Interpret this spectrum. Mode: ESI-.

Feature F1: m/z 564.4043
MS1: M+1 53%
112.0872:11 196.0378:16[C5H11NO5P-] 216.0052:22 229.2406:11 367.3609:100 418.9354:15 564.4071:49[C29H59NO7P- (precursor)]
Annotation: Lipid: LPE 24:0 (C29H60NO7P, [M-H]-). Retention time: 473 s. CE 25.

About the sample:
Source: Homo sapiens
MS platform: ABI Sciex 6600 TripleTOF
Genotype: wild type
Strain: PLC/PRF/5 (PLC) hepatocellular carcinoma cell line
Material: Cultured cells
Sample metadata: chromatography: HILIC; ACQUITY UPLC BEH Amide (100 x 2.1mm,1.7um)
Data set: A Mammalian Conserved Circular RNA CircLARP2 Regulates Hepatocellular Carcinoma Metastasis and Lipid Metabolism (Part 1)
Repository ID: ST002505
